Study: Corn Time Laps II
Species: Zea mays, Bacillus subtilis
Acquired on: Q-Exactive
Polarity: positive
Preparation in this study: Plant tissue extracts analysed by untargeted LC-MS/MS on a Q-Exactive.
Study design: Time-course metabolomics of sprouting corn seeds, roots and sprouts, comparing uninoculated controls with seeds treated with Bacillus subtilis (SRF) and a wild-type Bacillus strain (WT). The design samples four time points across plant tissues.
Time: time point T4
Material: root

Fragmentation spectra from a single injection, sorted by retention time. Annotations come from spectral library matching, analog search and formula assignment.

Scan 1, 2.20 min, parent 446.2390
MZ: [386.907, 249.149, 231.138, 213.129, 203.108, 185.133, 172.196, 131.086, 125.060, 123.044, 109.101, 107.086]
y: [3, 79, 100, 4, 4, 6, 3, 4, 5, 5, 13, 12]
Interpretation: C21H36NO9+; most likely C21H32O9 as [M+NH4]+. No structure assigned. Estimated probability 0.96.
Assigned peaks: 107.086 C8H11+; 109.101 C8H13+; 123.044 C7H7O2+; 125.060 C7H9O2+; 131.086 C10H11+; 185.133 C14H17+; 203.108 C13H15O2+; 231.138 C15H19O2+; 249.149 C15H21O3+

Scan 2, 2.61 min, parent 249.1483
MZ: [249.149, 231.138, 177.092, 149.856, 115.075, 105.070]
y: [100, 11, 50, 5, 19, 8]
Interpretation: Ion formula C15H21O3+; adduct and structure open. Estimated probability 0.99.
Assigned peaks: 105.070 C8H9+; 115.075 C6H11O2+; 177.092 C11H13O2+ (C4H8O lost); 231.138 C15H19O2+ (H2O lost); 249.149 C15H21O3+ precursor

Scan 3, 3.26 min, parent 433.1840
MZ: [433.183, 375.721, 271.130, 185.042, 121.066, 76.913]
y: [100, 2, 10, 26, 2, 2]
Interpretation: Ion formula C21H30NaO8+; adduct and structure open. Estimated probability 0.95.
Possible structures for C21H30O8 [M+Na]+ (probability): CC(C(=O)OC1OC(CO)C(O)C(O)C1O)=C1CC2(C)C(=CC1=O)CCCC2C (0.35); C=C(C(=O)OC1OC(CO)C(O)C(O)C1O)C1CCC2(C)CCC(=O)C(C)=C2C1 (0.14); C=C(C(=O)OC1OC(CO)C(O)C(O)C1O)C1CCC(=C)C2CC(O)C(=C)C2C1 (0.11); other (0.40)
Assigned peaks: 121.066 C8H9O+; 185.042 C6H10NaO5+; 271.130 C15H20NaO3+; 433.183 C21H30NaO8+ precursor

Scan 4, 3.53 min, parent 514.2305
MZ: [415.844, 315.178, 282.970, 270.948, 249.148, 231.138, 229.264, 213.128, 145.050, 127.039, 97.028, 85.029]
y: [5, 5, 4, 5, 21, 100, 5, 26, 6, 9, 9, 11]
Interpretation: C24H36NO11+; most likely C24H32O11 as [M+NH4]+. No structure assigned. Estimated probability 0.93.
Assigned peaks: 85.029 C4H5O2+; 97.028 C5H5O2+; 127.039 C6H7O3+; 145.050 C6H9O4+; 213.128 C15H17O+; 231.138 C15H19O2+; 249.148 C15H21O3+

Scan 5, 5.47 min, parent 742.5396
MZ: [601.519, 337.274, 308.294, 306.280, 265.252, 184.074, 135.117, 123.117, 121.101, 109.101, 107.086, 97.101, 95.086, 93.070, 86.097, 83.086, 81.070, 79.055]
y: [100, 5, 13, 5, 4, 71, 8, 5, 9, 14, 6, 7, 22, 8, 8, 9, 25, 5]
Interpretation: Ion formula C41H77NO8P+; adduct and structure open. Class: Glycerophospholipids. Estimated probability 1.00.
Assigned peaks: 79.055 C6H7+; 81.070 C6H9+; 83.086 C6H11+; 86.097 C5H12N+; 93.070 C7H9+; 95.086 C7H11+; 97.101 C7H13+; 107.086 C8H11+; 109.101 C8H13+; 121.101 C9H13+; 123.117 C9H15+; 135.117 C10H15+; 184.074 C5H15NO4P+; 265.252 C18H33O+; 306.280 C20H36NO+; 308.294 C20H38NO+; 337.274 C21H37O3+; 601.519 C39H69O4+

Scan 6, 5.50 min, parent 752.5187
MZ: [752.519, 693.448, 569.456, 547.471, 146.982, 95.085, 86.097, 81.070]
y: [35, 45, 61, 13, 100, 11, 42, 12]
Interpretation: C40H76NNaO8P+; most likely C40H76NO8P as [M+Na]+. No structure assigned. Class: Glycerophospholipids. Estimated probability 0.97.
Assigned peaks: 81.070 C6H9+; 86.097 C5H12N+; 95.085 C7H11+; 146.982 C2H5NaO4P+; 693.448 C37H67NaO8P+ (C3H9N lost); 752.519 C40H76NNaO8P+ precursor

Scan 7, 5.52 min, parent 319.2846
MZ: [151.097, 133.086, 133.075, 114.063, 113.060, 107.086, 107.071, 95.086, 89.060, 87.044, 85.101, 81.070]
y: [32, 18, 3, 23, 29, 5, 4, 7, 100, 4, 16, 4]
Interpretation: Ion formula C18H39O4+; adduct and structure open. Class: Organooxygen compounds. Estimated probability 1.00.
Assigned peaks: 81.070 C6H9+; 85.101 C6H13+; 87.044 C4H7O2+; 95.086 C7H11+; 107.071 C4H11O3+; 107.086 C8H11+; 113.060 C6H9O2+; 151.097 C6H15O4+

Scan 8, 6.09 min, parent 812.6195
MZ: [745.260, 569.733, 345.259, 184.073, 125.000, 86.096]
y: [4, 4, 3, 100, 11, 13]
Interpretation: [M+H]+ of PC 38:3, C46H86NO8P. Estimated probability 0.96.
Assigned peaks: 86.096 C5H12N+; 125.000 C2H6O4P+; 184.073 C5H15NO4P+

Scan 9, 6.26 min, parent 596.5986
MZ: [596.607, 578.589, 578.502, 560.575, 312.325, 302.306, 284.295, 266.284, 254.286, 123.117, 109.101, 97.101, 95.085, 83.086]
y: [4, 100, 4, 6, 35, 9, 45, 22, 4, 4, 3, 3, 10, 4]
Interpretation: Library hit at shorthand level: Cer 38:0;O2 | C38H77NO3 | [M+H]+. (ceramide).
Assigned peaks: 95.085 C7H11+; 97.101 C7H13+; 109.101 C8H13+; 123.117 C9H15+; 266.284 C18H36N+; 284.295 C18H38NO+; 302.306 C18H40NO2+; 312.325 C20H42NO+; 560.575 C38H74NO+ (2 H2O lost); 578.589 C38H76NO2+ (H2O lost)

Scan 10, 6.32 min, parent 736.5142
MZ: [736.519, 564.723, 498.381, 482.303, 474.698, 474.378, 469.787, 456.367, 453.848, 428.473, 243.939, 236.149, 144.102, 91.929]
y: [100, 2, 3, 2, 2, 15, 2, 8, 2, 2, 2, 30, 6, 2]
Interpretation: Lipid: DGTS 35:9 (C45H69NO7, [M+H]+). Only the total of carbons and double bonds is known.
Assigned peaks: 144.102 C7H14NO2+; 236.149 C10H22NO5+; 456.367 C26H50NO5+; 474.378 C26H52NO6+; 498.381 C28H52NO6+; 736.519 C45H70NO7+ precursor

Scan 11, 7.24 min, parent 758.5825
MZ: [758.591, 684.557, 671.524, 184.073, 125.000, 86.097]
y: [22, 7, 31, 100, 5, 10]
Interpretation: No annotation.

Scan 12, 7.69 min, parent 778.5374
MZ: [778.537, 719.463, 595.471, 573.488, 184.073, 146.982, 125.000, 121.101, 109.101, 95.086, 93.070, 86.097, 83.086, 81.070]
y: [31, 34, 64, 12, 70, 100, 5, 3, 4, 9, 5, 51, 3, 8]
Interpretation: C42H78NNaO8P+; most likely C42H78NO8P as [M+Na]+. No structure assigned. Class: Glycerophospholipids. Estimated probability 0.97.
Assigned peaks: 81.070 C6H9+; 86.097 C5H12N+; 93.070 C7H9+; 95.086 C7H11+; 109.101 C8H13+; 146.982 C2H5NaO4P+; 719.463 C39H69NaO8P+ (C3H9N lost); 778.537 C42H78NNaO8P+ precursor
